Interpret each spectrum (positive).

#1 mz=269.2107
strong (>30%): 251.2006 [C16H27O2+ loss of H2O] 155.1067 [C9H15O2+] 99.0805 71.0858 [C5H11+]
medium (5-30%): 269.2125 [C16H29O3+ precursor] 252.2036 233.1902 [C16H25O+ loss of 2 H2O] 223.2059 [C15H27O+ loss of CH2O2] 215.1799 [C16H23+ loss of 3 H2O] 167.1433 156.1103 153.1274 141.1274 [C9H17O+] 141.0911 137.0964 135.1168 [C10H15+] 133.1011 [C10H13+] 125.0962 123.1169 [C9H15+] 121.1012 119.0857 [C9H11+] 113.0962 [C7H13O+] 109.1013 [C8H13+] 107.0856 [C8H11+] 97.1013 [C7H13+] 95.0855 [C7H11+] 93.0700 [C7H9+] 85.1013 [C6H13+] 85.0649 [C5H9O+] 83.0856 [C6H11+] 81.0701 [C6H9+] 79.0544 [C6H7+] 69.0702 [C5H9+] 67.0546 [C5H7+] 57.0704 [C4H9+] 55.0547 [C4H7+]
Annotation?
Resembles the [M+H-H2O]+ spectrum of 8-hydroxy-8-(3-octyloxiran-2-yl)octanoic acid (CCCCCCCCC1OC1C(O)CCCCCCC(=O)O, m/z 297.2424); the precursor differs by -C2H4. Ion formula C16H29O3+. The formula is firmer than the structure. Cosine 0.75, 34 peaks. Elutes at 238 s.

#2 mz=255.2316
strong (>30%): 219.2110 [C16H27+ loss of 2 H2O] 163.1482 149.1326 135.1169 [C10H15+] 125.0962 121.1012 109.1012 [C8H13+] 107.0856 [C8H11+] 97.1012 [C7H13+] 97.0649 [C6H9O+] 95.0856 [C7H11+] 93.0699 [C7H9+] 85.1013 [C6H13+] 83.0857 [C6H11+] 81.0700 [C6H9+] 71.0858 [C5H11+] 69.0702 [C5H9+] 57.0704 [C4H9+] 55.0547 [C4H7+]
medium (5-30%): 237.2213 [C16H29O+ loss of H2O] 220.2143 181.1589 [C12H21O+ loss of C4H10O] 177.1639 [C13H21+ loss of C3H10O2] 172.0970 167.1431 [C11H19O+ loss of C5H12O] 153.1276 [C10H17O+] 139.1118 [C9H15O+] 137.1325 [C10H17+] 123.1168 [C9H15+] 111.1169 [C8H15+] 111.0805 [C7H11O+] 87.0442 [C4H7O2+] 85.0650 [C5H9O+] 79.0545 [C6H7+] 71.0494 [C4H7O+] 67.0546 [C5H7+]
Annotation?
Ion formula C16H31O2+; adduct and structure open. Likely class: Fatty Acyls. Elutes at 238 s.

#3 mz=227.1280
strong (>30%): 227.1280 [C12H19O4+ precursor] 125.0962 97.1013 [C7H13+]
medium (5-30%): 209.1538 189.1123 [C9H17O4+ loss of C3H2] 171.1018 [C9H15O3+ loss of C3H4O] 153.0913 [C9H13O2+ loss of C3H6O2] 151.1120 [C10H15O+ loss of C2H4O3] 135.0805 127.1119 [C8H15O+] 126.0996 123.0805 109.1013 [C8H13+] 107.0856 [C8H11+] 95.0856 [C7H11+] 93.0699 [C7H9+] 83.0857 [C6H11+] 81.0701 [C6H9+] 79.0545 [C6H7+] 69.0702 [C5H9+] 67.0546 [C5H7+] 55.0547 [C4H7+]
weak (<5%): 191.1433 149.1325 [C11H17+ loss of CH2O4] 143.1064 [C8H15O2+ loss of C4H4O2] 133.1012 [C10H13+ loss of C2H6O4] 121.1011 111.0803 [C7H11O+] 99.0806 [C6H11O+] 99.0441 [C5H7O2+] 98.1047 85.0650 [C5H9O+] 71.0495 [C4H7O+] 69.0338 [C4H5O+] 57.0704 [C4H9+] 55.0184 [C3H3O+]
Which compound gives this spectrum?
Ion formula C12H19O4+; adduct and structure open. May be an in-source fragment. Elutes at 229 s.

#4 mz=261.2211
strong (>30%): 261.2212 [C18H29O+ precursor] 243.2107 [C18H27+ loss of H2O] 135.1170 [C10H15+] 121.1012 107.0856 [C8H11+] 95.0856 [C7H11+] 93.0700 [C7H9+] 81.0700 [C6H9+] 79.0544 [C6H7+]
medium (5-30%): 244.2141 203.1800 [C15H23+ loss of C3H6O] 201.1640 [C15H21+ loss of C3H8O] 187.1480 [C14H19+ loss of C4H10O] 177.1639 [C13H21+ loss of C5H8O] 173.1323 [C13H17+ loss of C5H12O] 163.1482 [C12H19+ loss of C6H10O] 161.1326 [C12H17+] 159.1169 [C12H15+] 149.1327 [C11H17+] 147.1169 [C11H15+] 145.1013 [C11H13+] 133.1014 [C10H13+] 131.0855 [C10H11+] 123.1171 [C9H15+] 119.0855 [C9H11+] 117.0698 [C9H9+] 109.1012 [C8H13+] 105.0700 [C8H9+] 99.0805 [C6H11O+] 91.0542 [C7H7+] 85.0649 [C5H9O+] 83.0856 [C6H11+] 71.0858 [C5H11+] 69.0702 [C5H9+] 67.0546 [C5H7+] 57.0704 [C4H9+]
Best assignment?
Ion formula C18H29O+; adduct and structure open. Elutes at 232 s.

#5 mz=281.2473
strong (>30%): 133.1013 [C10H13+] 111.1169 [C8H15+] 109.1013 [C8H13+] 97.1012 [C7H13+] 95.0856 [C7H11+] 83.0857 [C6H11+] 81.0701 [C6H9+] 71.0858 [C5H11+] 69.0702 [C5H9+] 67.0546 [C5H7+] 57.0704 [C4H9+] 55.0547 [C4H7+]
medium (5-30%): 263.2369 [C18H31O+ loss of H2O] 245.2263 [C18H29+ loss of 2 H2O] 189.1638 179.1432 [C12H19O+] 175.1483 165.1277 [C11H17O+] 163.1483 [C12H19+] 161.1326 151.1119 [C10H15O+] 149.1326 [C11H17+] 147.1169 [C11H15+] 137.1325 [C10H17+] 137.0963 [C9H13O+] 135.1169 [C10H15+] 123.1169 [C9H15+] 121.1012 119.0856 [C9H11+] 107.0856 [C8H11+] 105.0699 [C8H9+] 97.0649 [C6H9O+] 93.0699 [C7H9+] 91.0543 [C7H7+] 85.1013 [C6H13+] 79.0544 [C6H7+]
What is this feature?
Ion formula C18H33O2+; adduct and structure open. Elutes at 228 s.

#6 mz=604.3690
strong (>30%): 227.1280 [C12H19O4+] 213.1122 [C11H17O4+] 189.1123 [C9H17O4+] 125.0962 97.1012 [C7H13+] 83.0857 [C6H11+]
medium (5-30%): 569.3328 [C30H49O10+ loss of H2O + NH3] 425.3416 [C29H45O2+] 413.2544 [C22H37O7+] 401.2177 [C20H33O8+] 399.2381 [C21H35O7+] 383.2062 [C20H31O7+] 245.1382 [C12H21O5+] 228.1310 187.1328 [C10H19O3+] 177.1274 [C12H17O+] 175.0969 [C8H15O4+] 171.1022 [C9H15O3+] 157.0863 [C8H13O3+] 153.0910 [C9H13O2+] 137.0962 [C9H13O+] 135.0805 133.1013 [C10H13+] 123.1169 [C9H15+] 123.0806 121.1012 111.0805 [C7H11O+] 109.1013 [C8H13+] 107.0856 [C8H11+] 95.0856 [C7H11+] 93.0700 [C7H9+] 81.0701 [C6H9+] 79.0545 [C6H7+] 67.0546 [C5H7+] 59.0496 [C3H7O+] 55.0547 [C4H7+]
What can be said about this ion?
C30H54NO11+; most likely C30H50O11 as [M+NH4]+. No structure assigned. Likely class: Glycerolipids. Elutes at 225 s.

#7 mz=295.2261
strong (>30%): 295.2259 [C18H31O3+ precursor] 277.2159 [C18H29O2+ loss of H2O] 249.2213 [C17H29O+ loss of CH2O2] 141.1274 [C9H17O+] 133.1012 [C10H13+] 125.0961 119.0856 [C9H11+] 109.1012 [C8H13+] 107.0856 [C8H11+] 97.1012 [C7H13+] 95.0855 [C7H11+] 93.0699 [C7H9+] 83.0856 [C6H11+] 81.0700 [C6H9+] 71.0858 [C5H11+] 67.0546 [C5H7+] 57.0704 [C4H9+]
medium (5-30%): 278.2189 259.2052 [C18H27O+ loss of 2 H2O] 231.2109 [C17H27+ loss of CH2O2 + H2O] 189.1120 179.1431 [C12H19O+] 161.1326 [C12H17+] 151.1118 [C10H15O+] 147.1169 [C11H15+] 137.0962 [C9H13O+] 135.1169 [C10H15+] 123.1169 [C9H15+] 121.1013 105.0700 [C8H9+] 99.0805 [C6H11O+] 95.0491 [C6H7O+] 91.0543 [C7H7+] 79.0544 [C6H7+] 69.0702 [C5H9+] 55.0547 [C4H7+]
Which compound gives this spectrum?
Ion formula C18H31O3+; adduct and structure open. Elutes at 225 s.

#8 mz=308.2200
strong (>30%): 290.2112 [C18H28NO2+ loss of H2O] 192.1384 [C12H18NO+] 164.1072 [C10H14NO+] 99.0805 [C6H11O+] 71.0858 [C5H11+]
medium (5-30%): 308.2215 [C18H30NO3+ precursor] 291.1900 289.1774 207.1381 [C13H19O2+] 193.1417 193.1221 [C12H17O2+] 179.1069 [C11H15O2+] 165.0911 [C10H13O2+] 153.0910 [C9H13O2+] 151.1116 [C10H15O+] 151.0760 [C9H11O2+] 135.1168 [C10H15+] 133.1013 [C10H13+] 125.0961 123.0805 121.1012 119.0856 [C9H11+] 109.1013 [C8H13+] 107.0857 [C8H11+] 105.0700 [C8H9+] 97.1013 [C7H13+] 95.0856 [C7H11+] 93.0700 [C7H9+] 85.0650 [C5H9O+] 83.0858 [C6H11+] 81.0701 [C6H9+] 79.0545 [C6H7+] 69.0703 [C5H9+] 67.0546 [C5H7+] 57.0704 [C4H9+] 55.0547 [C4H7+]
What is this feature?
Ion formula C18H30NO3+; adduct and structure open. Elutes at 237 s.

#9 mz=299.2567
strong (>30%): 245.2264 [C18H29+ loss of 3 H2O] 155.1431 [C10H19O+] 133.1013 [C10H13+] 123.1169 [C9H15+] 111.1169 [C8H15+] 109.1013 [C8H13+] 97.1013 [C7H13+] 95.0856 [C7H11+] 83.0857 [C6H11+] 81.0701 [C6H9+] 71.0859 [C5H11+] 69.0702 [C5H9+] 67.0546 [C5H7+] 57.0704 [C4H9+] 55.0548 [C4H7+]
medium (5-30%): 299.2577 [C18H35O3+ precursor] 263.2377 [C18H31O+ loss of 2 H2O] 189.1638 175.1483 165.1276 163.1483 [C12H19+] 161.1327 [C12H17+] 151.1120 [C10H15O+] 149.1327 [C11H17+] 147.1169 [C11H15+] 141.1275 [C9H17O+] 137.1326 [C10H17+] 137.0962 [C9H13O+] 135.1169 [C10H15+] 121.1012 119.0856 [C9H11+] 107.0856 [C8H11+] 105.0700 [C8H9+] 93.0700 [C7H9+] 91.0542 [C7H7+] 85.1013 [C6H13+]
Best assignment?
Ion formula C18H35O3+; adduct and structure open. Likely class: Fatty Acyls. Elutes at 228 s.

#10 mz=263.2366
strong (>30%): 263.2366 [C18H31O+ precursor] 245.2264 [C18H29+ loss of H2O] 133.1013 [C10H13+] 121.1013 109.1013 [C8H13+] 95.0856 [C7H11+] 93.0700 [C7H9+] 81.0701 [C6H9+] 67.0546 [C5H7+]
medium (5-30%): 246.2298 189.1638 [C14H21+ loss of C4H10O] 179.1800 [C13H23+ loss of C5H8O] 175.1482 [C13H19+ loss of C5H12O] 165.1641 [C12H21+ loss of C6H10O] 163.1483 [C12H19+] 161.1327 [C12H17+] 151.1485 [C11H19+] 149.1327 [C11H17+] 147.1169 [C11H15+] 137.1328 [C10H17+] 137.0965 [C9H13O+] 135.1169 [C10H15+] 123.1170 [C9H15+] 119.0856 [C9H11+] 107.0856 [C8H11+] 105.0700 [C8H9+] 99.0807 [C6H11O+] 97.1013 [C7H13+] 97.0651 [C6H9O+] 96.0889 91.0542 [C7H7+] 83.0856 [C6H11+] 79.0544 [C6H7+] 71.0858 [C5H11+] 69.0702 [C5H9+] 57.0704 [C4H9+]
What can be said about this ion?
Ion formula C18H31O+; adduct and structure open. Likely class: Fatty Acyls. Elutes at 228 s.

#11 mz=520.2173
strong (>30%): 149.0599 [C9H9O2+]
medium (5-30%): 193.0861 [C11H13O3+] 150.0632 105.0336 [C7H5O+] 99.0442 [C5H7O2+]
weak (<5%): 337.1280 293.1017 194.0893 184.0735 163.0756
Annotation?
C26H34NO10+; most likely C26H30O10 as [M+NH4]+. No structure assigned. Likely class: Benzene and substituted derivatives. Elutes at 232 s.
Possible structures for C26H30O10 [M+NH4]+ (probability): O=C(CCC(=O)OCCOCCOC(=O)c1ccccc1)OCCOCCOC(=O)c1ccccc1 (in silico) (0.23); not listed (0.77)

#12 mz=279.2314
strong (>30%): 279.2316 [C18H31O2+ precursor] 149.0963 [C10H13O+] 135.1167 [C10H15+] 121.1013 109.1013 [C8H13+] 107.0856 [C8H11+] 95.0856 [C7H11+] 93.0700 [C7H9+] 81.0700 [C6H9+] 69.0702 [C5H9+] 67.0546 [C5H7+] 57.0704 [C4H9+]
medium (5-30%): 261.2210 [C18H29O+ loss of H2O] 243.2107 [C18H27+ loss of 2 H2O] 219.2109 [C16H27+ loss of C2H4O2] 219.0569 163.1118 [C11H15O+] 151.1120 [C10H15O+] 149.1327 [C11H17+] 149.0235 147.1168 [C11H15+] 145.1011 [C11H13+] 137.1326 [C10H17+] 135.0806 133.1012 [C10H13+] 131.0855 [C10H11+] 127.1118 [C8H15O+] 123.1169 [C9H15+] 119.0855 [C9H11+] 109.0648 [C7H9O+] 105.0699 [C8H9+] 99.0804 [C6H11O+] 97.1012 [C7H13+] 83.0857 [C6H11+] 79.0545 [C6H7+] 71.0859 [C5H11+]
What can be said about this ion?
Ion formula C18H31O2+; adduct and structure open. Likely class: Fatty Acyls. Elutes at 237 s.

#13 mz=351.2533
strong (>30%): 351.2533 [C21H35O4+ precursor] 277.2159 [C18H29O2+ loss of C3H6O2] 179.1431 [C12H19O+] 135.1169 [C10H15+] 121.1013 107.0856 [C8H11+] 99.0805 [C6H11O+] 95.0856 [C7H11+] 93.0699 [C7H9+] 81.0700 [C6H9+] 71.0858 [C5H11+] 67.0546 [C5H7+]
medium (5-30%): 278.2192 180.1466 163.1119 [C11H15O+] 161.1326 [C12H17+] 159.1169 [C12H15+] 151.1118 [C10H15O+] 149.1327 [C11H17+] 147.1169 [C11H15+] 137.0962 [C9H13O+] 133.1013 [C10H13+] 131.0856 [C10H11+] 119.0856 [C9H11+] 109.1012 [C8H13+] 107.0492 [C7H7O+] 105.0700 [C8H9+] 97.1013 [C7H13+] 97.0649 [C6H9O+] 91.0542 [C7H7+] 83.0857 [C6H11+] 83.0492 [C5H7O+] 79.0544 [C6H7+] 69.0702 [C5H9+] 57.0340 [C3H5O+] 55.0547 [C4H7+]
Identity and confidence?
Ion formula C21H35O4+; adduct and structure open. Elutes at 234 s.

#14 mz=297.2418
strong (>30%): 279.2316 [C18H31O2+ loss of H2O] 261.2212 [C18H29O+ loss of 2 H2O] 135.1169 [C10H15+] 123.1169 [C9H15+] 121.1013 109.1013 [C8H13+] 107.0856 [C8H11+] 95.0856 [C7H11+] 93.0700 [C7H9+] 83.0857 [C6H11+] 81.0701 [C6H9+] 71.0859 [C5H11+] 69.0702 [C5H9+] 67.0546 [C5H7+] 57.0704 [C4H9+]
medium (5-30%): 280.2349 243.2109 [C18H27+ loss of 3 H2O] 233.2266 [C17H29+ loss of CH2O2 + H2O] 183.1381 [C11H19O2+] 167.1432 [C11H19O+] 149.1327 [C11H17+] 147.1170 [C11H15+] 141.1275 [C9H17O+] 137.1326 [C10H17+] 133.1012 [C10H13+] 131.0856 [C10H11+] 127.1118 [C8H15O+] 125.0962 119.0857 [C9H11+] 111.0805 [C7H11O+] 99.0806 [C6H11O+] 97.1012 [C7H13+] 97.0649 [C6H9O+] 85.0650 [C5H9O+] 79.0544 [C6H7+] 55.0548 [C4H7+]
Best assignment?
Ion formula C18H33O3+; adduct and structure open. Elutes at 236 s.

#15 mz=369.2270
strong (>30%): 369.2255 [C20H33O6+ precursor] 277.2160 [C18H29O2+ loss of C2H4O4] 141.0914 [C8H13O2+] 127.1119 [C8H15O+] 125.0961 123.0805 109.1012 [C8H13+] 107.0856 [C8H11+] 95.0856 [C7H11+] 93.0700 [C7H9+] 81.0701 [C6H9+] 79.0545 [C6H7+] 67.0546 [C5H7+] 57.0704 [C4H9+]
medium (5-30%): 351.2529 276.2039 151.1121 [C10H15O+] 149.0965 [C10H13O+] 147.1167 [C11H15+] 137.0959 [C9H13O+] 135.1169 [C10H15+] 133.1012 [C10H13+] 121.1012 119.0855 [C9H11+] 111.0806 [C7H11O+] 109.0651 [C7H9O+] 105.0699 [C8H9+] 99.0806 [C6H11O+] 97.1012 [C7H13+] 97.0649 [C6H9O+] 85.0649 [C5H9O+] 83.0857 [C6H11+] 83.0492 [C5H7O+] 71.0859 [C5H11+] 69.0702 [C5H9+] 55.0547 [C4H7+]
Best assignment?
Ion formula C20H33O6+; adduct and structure open. This ion alone may not settle the call. Elutes at 226 s.

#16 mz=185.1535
strong (>30%): 185.1537 [C11H21O2+ precursor] 157.1225 [C9H17O2+ loss of C2H4] 139.1118 [C9H15O+ loss of C2H6O] 121.1013 97.1012 [C7H13+ loss of C4H8O2] 97.0649 [C6H9O+ loss of C5H12O] 93.0700 [C7H9+ loss of C4H12O2] 83.0493 [C5H7O+] 81.0701 [C6H9+] 69.0702 [C5H9+]
medium (5-30%): 158.1259 140.1152 123.1169 [C9H15+ loss of C2H6O2] 111.1169 [C8H15+ loss of C3H6O2] 101.0597 [C5H9O2+ loss of C6H12] 99.0805 [C6H11O+ loss of C5H10O] 95.0856 [C7H11+ loss of C4H10O2] 87.0443 [C4H7O2+ loss of C7H14] 83.0856 [C6H11+] 79.0544 [C6H7+] 71.0859 [C5H11+] 71.0495 [C4H7O+] 70.0736 69.0338 [C4H5O+] 67.0546 [C5H7+] 57.0704 [C4H9+] 57.0340 [C3H5O+] 55.0547 [C4H7+]
weak (<5%): 122.1046 106.0371 98.1045 94.0732 85.0650 82.0732 73.0651 [C4H9O+] 55.0184
What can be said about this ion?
Ion formula C11H21O2+; adduct and structure open. Elutes at 236 s.

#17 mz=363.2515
strong (>30%): 363.2518 [C22H35O4+ precursor] 327.2537 209.1173 [C12H17O3+] 109.1013 [C8H13+] 95.0855 [C7H11+] 81.0701 [C6H9+]
medium (5-30%): 345.2424 [C22H33O3+ loss of H2O] 328.2579 210.1203 163.1116 [C11H15O+] 151.1110 [C10H15O+] 151.0969 [C6H15O4+] 149.1326 [C11H17+] 149.0598 [C9H9O2+] 145.1019 [C11H13+] 135.1168 [C10H15+] 133.1014 [C10H13+] 125.0963 125.0597 [C7H9O2+] 123.1168 [C9H15+] 123.0803 121.1012 111.1170 [C8H15+] 109.0648 [C7H9O+] 107.0856 [C8H11+] 99.0805 [C6H11O+] 99.0440 [C5H7O2+] 97.1012 [C7H13+] 97.0649 [C6H9O+] 93.0698 [C7H9+] 85.0649 [C5H9O+] 83.0856 [C6H11+] 71.0857 [C5H11+] 69.0702 [C5H9+] 67.0546 [C5H7+] 57.0704 [C4H9+]
Annotation?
Ion formula C22H35O4+; adduct and structure open. Elutes at 238 s.

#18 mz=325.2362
strong (>30%): 307.2268 [C19H31O3+ loss of H2O] 151.1121 [C10H15O+] 151.0755 133.1012 [C10H13+] 125.0962 123.0805 121.1013 119.0858 [C9H11+] 109.1013 [C8H13+] 107.0857 [C8H11+] 99.0805 [C6H11O+] 95.0856 [C7H11+] 93.0700 [C7H9+] 81.0701 [C6H9+] 71.0859 [C5H11+] 69.0702 [C5H9+] 67.0546 [C5H7+]
medium (5-30%): 325.2361 [C19H33O4+ precursor] 307.1901 291.1955 289.1798 173.1327 167.1433 153.0910 [C9H13O2+] 141.0914 137.0963 [C9H13O+] 135.1169 [C10H15+] 123.1169 [C9H15+] 105.0699 [C8H9+] 97.1012 [C7H13+] 97.0648 [C6H9O+] 83.0857 [C6H11+] 79.0545 [C6H7+] 71.0495 [C4H7O+] 57.0704 [C4H9+] 55.0547 [C4H7+]
Annotation?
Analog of FA 18:3;O; mass difference +30.0106, +CH2O. Formula C19H32O4, [M+H]+. The formula is firmer than the structure. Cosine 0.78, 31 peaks. Elutes at 234 s.

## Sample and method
Source: Homo sapiens
Instrument: Q Exactive
Extract: ethanol-water (9:1)
Material: oral cavity swab
Method: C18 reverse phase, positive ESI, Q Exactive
Time: day 6
